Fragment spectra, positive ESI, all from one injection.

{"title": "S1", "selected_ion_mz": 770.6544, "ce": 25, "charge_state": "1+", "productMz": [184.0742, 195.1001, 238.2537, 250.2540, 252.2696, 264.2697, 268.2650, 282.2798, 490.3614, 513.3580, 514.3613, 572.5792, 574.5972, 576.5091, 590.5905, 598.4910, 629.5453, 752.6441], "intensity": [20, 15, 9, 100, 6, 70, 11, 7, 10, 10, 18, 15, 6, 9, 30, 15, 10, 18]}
Likely formula C45H87NO8 ([M+H]+, ion C45H88NO8+). (p = 0.96). tR 740 s.
Peak assignments: 184.0742: C9H12O4+•; 250.2540: C17H32N+; 268.2650: C17H34NO+; 572.5792: C39H74NO+; 574.5972: C39H76NO+; 590.5905: C39H76NO2+; 752.6441: C45H86NO7+ (H2O lost)

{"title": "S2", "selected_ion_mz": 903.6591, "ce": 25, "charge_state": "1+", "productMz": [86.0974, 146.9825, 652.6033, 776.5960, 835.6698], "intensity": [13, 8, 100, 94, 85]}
Not annotated. tR 742 s.

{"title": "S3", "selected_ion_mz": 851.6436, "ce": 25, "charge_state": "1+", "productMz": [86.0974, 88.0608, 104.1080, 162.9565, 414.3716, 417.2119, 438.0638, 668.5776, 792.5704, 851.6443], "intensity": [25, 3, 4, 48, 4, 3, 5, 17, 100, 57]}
Lipid SM 42:2;O2 (C47H93N2O6P, [M+K]+); chains and positions are not fixed. Another ion of the same compound would help confirm this. (p = 0.93). tR 742 s.
Peak assignments: 86.0974: C5H12N+; 162.9565: C2H5KO4P+; 792.5704: C44H84KNO6P+ (C3H9N lost); 851.6443: C47H93KN2O6P+ precursor

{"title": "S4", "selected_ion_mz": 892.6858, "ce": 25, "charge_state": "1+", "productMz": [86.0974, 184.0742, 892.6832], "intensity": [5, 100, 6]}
[M+H]+ of PC 44:5, C52H94NO8P (rule-based lipid annotation). tR 743 s.
Peak assignments: 86.0974: C5H12N+; 184.0742: C5H15NO4P+; 892.6832: C52H95NO8P+ precursor

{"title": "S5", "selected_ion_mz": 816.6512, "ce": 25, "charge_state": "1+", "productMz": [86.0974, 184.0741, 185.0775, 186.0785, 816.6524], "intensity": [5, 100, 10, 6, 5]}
phosphatidylcholine; PC 38:1; C46H90NO8P; [M+H]+. tR 744 s.
Peak assignments: 86.0974: C5H12N+; 184.0741: C5H15NO4P+; 816.6524: C46H91NO8P+ precursor

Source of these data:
Mass spectrometer: Thermo Q Exactive Plus Orbitrap
Run details: run type: pooled QC; method: positive mode, reversed phase C18; material: Liver; chromatography: Reversed phase; ACQUITY UPLC CSH C18 (100 x 2.1mm,1.7um)
Data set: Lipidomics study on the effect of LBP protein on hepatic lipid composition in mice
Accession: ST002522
